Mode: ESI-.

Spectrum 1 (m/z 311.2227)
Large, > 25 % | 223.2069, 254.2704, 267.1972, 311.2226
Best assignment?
The ion is C18H31O4-. Estimated probability 0.98. RT 15.9 min. Energy setting: 30.
Peaks: m/z 223.2069 C15H27O- | m/z 267.1972 C16H27O3- | m/z 311.2226 precursor

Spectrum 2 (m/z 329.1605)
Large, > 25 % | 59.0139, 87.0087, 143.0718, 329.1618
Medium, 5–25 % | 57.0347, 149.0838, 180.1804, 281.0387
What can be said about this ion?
The ion is C16H25O7-. Estimated probability 0.93. RT 16.0 min. Energy setting: 30.
Peaks: m/z 57.0347 C3H5O- | m/z 59.0139 C2H3O2- | m/z 87.0087 C3H3O3- | m/z 143.0718 C7H11O3- | m/z 329.1618 precursor

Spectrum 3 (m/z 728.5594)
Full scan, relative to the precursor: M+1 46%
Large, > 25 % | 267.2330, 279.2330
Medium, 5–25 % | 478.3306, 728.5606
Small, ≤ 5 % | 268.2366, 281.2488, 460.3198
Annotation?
Likely formula C41H80NO7P ([M-H]-, ion C41H79NO7P-). Likely class: Glycerophospholipids. Estimated probability 0.99. RT 16.0 min. Energy setting: 30.
Peaks: m/z 267.2330 C17H31O2- | m/z 279.2330 C18H31O2- | m/z 281.2488 C18H33O2- | m/z 460.3198 C24H47NO5P- | m/z 478.3306 C24H49NO6P- | m/z 728.5606 precursor

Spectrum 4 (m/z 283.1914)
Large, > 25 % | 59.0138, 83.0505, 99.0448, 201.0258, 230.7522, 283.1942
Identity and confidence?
The ion is C16H27O4-. Estimated probability 0.92. RT 16.0 min. Energy setting: 30.
Peaks: m/z 59.0138 C2H3O2- | m/z 83.0505 C5H7O- | m/z 99.0448 C5H7O2- | m/z 283.1942 precursor

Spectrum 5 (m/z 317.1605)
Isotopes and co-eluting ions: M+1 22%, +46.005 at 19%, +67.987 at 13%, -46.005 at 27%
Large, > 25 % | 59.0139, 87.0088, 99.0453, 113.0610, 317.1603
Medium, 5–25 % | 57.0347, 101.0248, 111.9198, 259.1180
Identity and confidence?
The ion is C15H25O7-. Estimated probability 0.92. RT 16.0 min. Energy setting: 30.
Peaks: m/z 57.0347 C3H5O- | m/z 59.0139 C2H3O2- | m/z 87.0088 C3H3O3- | m/z 99.0453 C5H7O2- | m/z 101.0248 C4H5O3- | m/z 113.0610 C6H9O2- | m/z 259.1180 C12H19O6- | m/z 317.1603 precursor

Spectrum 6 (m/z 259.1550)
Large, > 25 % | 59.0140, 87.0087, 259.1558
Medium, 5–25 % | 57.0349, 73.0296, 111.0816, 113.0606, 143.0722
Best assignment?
The ion is C13H23O5-. Estimated probability 1.00. RT 16.0 min. Energy setting: 30.
Peaks: m/z 57.0349 C3H5O- | m/z 59.0140 C2H3O2- | m/z 73.0296 C3H5O2- | m/z 87.0087 C3H3O3- | m/z 111.0816 C7H11O- | m/z 113.0606 C6H9O2- | m/z 143.0722 C7H11O3- | m/z 259.1558 precursor

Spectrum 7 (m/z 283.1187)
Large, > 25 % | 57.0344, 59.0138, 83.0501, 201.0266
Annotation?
The ion is C14H19O6-. Estimated probability 0.90. RT 16.0 min. Energy setting: 30.
Peaks: m/z 57.0344 C3H5O- | m/z 59.0138 C2H3O2- | m/z 83.0501 C5H7O-

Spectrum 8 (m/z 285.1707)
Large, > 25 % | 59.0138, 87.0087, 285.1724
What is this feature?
The ion is C15H25O5-. Estimated probability 0.93. RT 15.9 min. Energy setting: 30.
Peaks: m/z 59.0138 C2H3O2- | m/z 87.0087 C3H3O3- | m/z 285.1724 precursor

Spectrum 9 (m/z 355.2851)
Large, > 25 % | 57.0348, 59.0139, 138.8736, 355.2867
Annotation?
The ion is C21H39O4-. Estimated probability 0.99. RT 16.0 min. Energy setting: 30.
Peaks: m/z 57.0348 C3H5O- | m/z 59.0139 C2H3O2- | m/z 355.2867 precursor

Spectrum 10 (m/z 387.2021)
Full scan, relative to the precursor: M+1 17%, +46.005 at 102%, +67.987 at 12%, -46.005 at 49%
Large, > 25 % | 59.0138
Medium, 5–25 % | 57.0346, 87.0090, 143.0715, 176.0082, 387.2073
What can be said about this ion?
The ion is C19H31O8-. Estimated probability 0.99. RT 15.9 min. Energy setting: 30.
Peaks: m/z 57.0346 C3H5O- | m/z 59.0138 C2H3O2- | m/z 87.0090 C3H3O3- | m/z 143.0715 C7H11O3-

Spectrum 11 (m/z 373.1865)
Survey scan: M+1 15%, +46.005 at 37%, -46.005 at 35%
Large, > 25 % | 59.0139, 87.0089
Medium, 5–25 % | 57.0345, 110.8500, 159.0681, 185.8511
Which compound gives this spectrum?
The ion is C18H29O8-. Estimated probability 0.98. RT 16.0 min. Energy setting: 30.
Peaks: m/z 57.0345 C3H5O- | m/z 59.0139 C2H3O2- | m/z 87.0089 C3H3O3-

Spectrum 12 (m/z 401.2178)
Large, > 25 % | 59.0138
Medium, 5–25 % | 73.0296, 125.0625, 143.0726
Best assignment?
The ion is C20H33O8-. Estimated probability 0.97. RT 15.9 min. Energy setting: 30.
Peaks: m/z 59.0138 C2H3O2- | m/z 73.0296 C3H5O2-

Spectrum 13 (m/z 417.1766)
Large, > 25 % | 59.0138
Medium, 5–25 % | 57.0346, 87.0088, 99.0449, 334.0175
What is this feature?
The ion is C19H29O10-. Estimated probability 0.92. RT 16.0 min. Energy setting: 30.
Peaks: m/z 57.0346 C3H5O- | m/z 59.0138 C2H3O2- | m/z 87.0088 C3H3O3- | m/z 99.0449 C5H7O2-

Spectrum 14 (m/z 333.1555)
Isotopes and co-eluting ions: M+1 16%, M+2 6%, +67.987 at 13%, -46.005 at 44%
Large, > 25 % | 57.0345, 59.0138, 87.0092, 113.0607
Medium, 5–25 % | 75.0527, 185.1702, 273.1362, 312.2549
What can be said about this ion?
The ion is C15H25O8-. Estimated probability 0.98. RT 16.0 min. Energy setting: 30.
Peaks: m/z 57.0345 C3H5O- | m/z 59.0138 C2H3O2- | m/z 87.0092 C3H3O3- | m/z 113.0607 C6H9O2-

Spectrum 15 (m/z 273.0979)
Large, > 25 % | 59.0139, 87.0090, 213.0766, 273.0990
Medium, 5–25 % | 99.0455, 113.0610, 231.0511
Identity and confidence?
The ion is C12H17O7-. Estimated probability 0.99. RT 16.0 min. Energy setting: 30.
Peaks: m/z 59.0139 C2H3O2- | m/z 87.0090 C3H3O3- | m/z 99.0455 C5H7O2- | m/z 113.0610 C6H9O2- | m/z 213.0766 C10H13O5- | m/z 231.0511 C9H11O7- | m/z 273.0990 precursor

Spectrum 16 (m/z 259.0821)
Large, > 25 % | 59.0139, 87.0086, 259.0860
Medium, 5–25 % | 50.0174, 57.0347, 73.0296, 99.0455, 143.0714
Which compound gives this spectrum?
The ion is C11H15O7-. Estimated probability 0.99. RT 16.0 min. Energy setting: 30.
Peaks: m/z 57.0347 C3H5O- | m/z 59.0139 C2H3O2- | m/z 73.0296 C3H5O2- | m/z 87.0086 C3H3O3- | m/z 99.0455 C5H7O2- | m/z 143.0714 C7H11O3-

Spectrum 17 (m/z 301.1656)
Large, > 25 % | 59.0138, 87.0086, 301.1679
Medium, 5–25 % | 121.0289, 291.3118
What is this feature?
The ion is C15H25O6-. Estimated probability 0.97. RT 16.0 min. Energy setting: 30.
Peaks: m/z 59.0138 C2H3O2- | m/z 87.0086 C3H3O3- | m/z 121.0289 C7H5O2- | m/z 301.1679 precursor

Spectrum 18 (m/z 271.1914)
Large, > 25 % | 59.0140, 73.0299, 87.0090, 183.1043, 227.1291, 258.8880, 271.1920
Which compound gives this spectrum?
The ion is C15H27O4-. Estimated probability 1.00. RT 15.9 min. Energy setting: 30.
Peaks: m/z 59.0140 C2H3O2- | m/z 73.0299 C3H5O2- | m/z 87.0090 C3H3O3- | m/z 227.1291 C12H19O4- | m/z 271.1920 precursor

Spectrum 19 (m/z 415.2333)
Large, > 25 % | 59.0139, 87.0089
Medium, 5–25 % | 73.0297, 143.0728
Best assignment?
The ion is C21H35O8-. Estimated probability 0.98. RT 15.9 min. Energy setting: 30.
Peaks: m/z 59.0139 C2H3O2- | m/z 73.0297 C3H5O2- | m/z 87.0089 C3H3O3-

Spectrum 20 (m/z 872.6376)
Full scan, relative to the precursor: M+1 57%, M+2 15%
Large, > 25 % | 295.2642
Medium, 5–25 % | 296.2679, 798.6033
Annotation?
Level 3: PC 19:1_19:1 | C46H88NO8P | [M+CH3COO]-. Chain lengths come from the fragments; sn-positions and double-bond positions are open. RT 16.0 min. Energy setting: 30.
Peaks: m/z 295.2642 C19H35O2- | m/z 798.6033 C45H85NO8P-

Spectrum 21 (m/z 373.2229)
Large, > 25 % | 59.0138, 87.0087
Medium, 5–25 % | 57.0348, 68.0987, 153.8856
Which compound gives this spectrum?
The ion is C19H33O7-. Estimated probability 0.92. RT 16.0 min. Energy setting: 30.
Peaks: m/z 57.0348 C3H5O- | m/z 59.0138 C2H3O2- | m/z 87.0087 C3H3O3-

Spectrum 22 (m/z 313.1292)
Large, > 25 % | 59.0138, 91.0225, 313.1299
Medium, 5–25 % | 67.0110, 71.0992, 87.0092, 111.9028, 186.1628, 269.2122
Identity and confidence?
The ion is C15H21O7-. Another ion of the same compound would help confirm this. Estimated probability 0.97. RT 15.9 min. Energy setting: 30.
Peaks: m/z 59.0138 C2H3O2- | m/z 87.0092 C3H3O3- | m/z 313.1299 precursor

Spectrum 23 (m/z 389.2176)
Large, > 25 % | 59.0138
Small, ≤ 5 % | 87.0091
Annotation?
The ion is C19H33O8-. Estimated probability 0.95. RT 16.0 min. Energy setting: 30.
Peaks: m/z 59.0138 C2H3O2- | m/z 87.0091 C3H3O3-

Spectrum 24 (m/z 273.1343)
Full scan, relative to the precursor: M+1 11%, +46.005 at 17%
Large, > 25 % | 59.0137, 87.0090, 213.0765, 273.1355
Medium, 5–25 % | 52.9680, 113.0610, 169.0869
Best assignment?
The ion is C13H21O6-. Estimated probability 1.00. RT 16.0 min. Energy setting: 30.
Peaks: m/z 59.0137 C2H3O2- | m/z 87.0090 C3H3O3- | m/z 113.0610 C6H9O2- | m/z 169.0869 C9H13O3- | m/z 213.0765 C10H13O5- | m/z 273.1355 precursor

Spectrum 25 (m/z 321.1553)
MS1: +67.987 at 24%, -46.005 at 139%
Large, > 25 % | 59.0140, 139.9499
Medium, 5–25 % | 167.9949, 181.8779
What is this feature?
The ion is C14H25O8-. Estimated probability 0.90. RT 15.9 min. Energy setting: 30.
Peaks: m/z 59.0140 C2H3O2-

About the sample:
Source: Caenorhabditis elegans
Acquired on: Thermo Orbitrap ID-X Tribrid
Genotype: osm-8(dr170) mutant
Time: day 1 adult
Medium: NGM plates with OP50, 51 mM NaCl
Material: whole worms (day 1 adults)
Method: negative mode lipidomics, C18
This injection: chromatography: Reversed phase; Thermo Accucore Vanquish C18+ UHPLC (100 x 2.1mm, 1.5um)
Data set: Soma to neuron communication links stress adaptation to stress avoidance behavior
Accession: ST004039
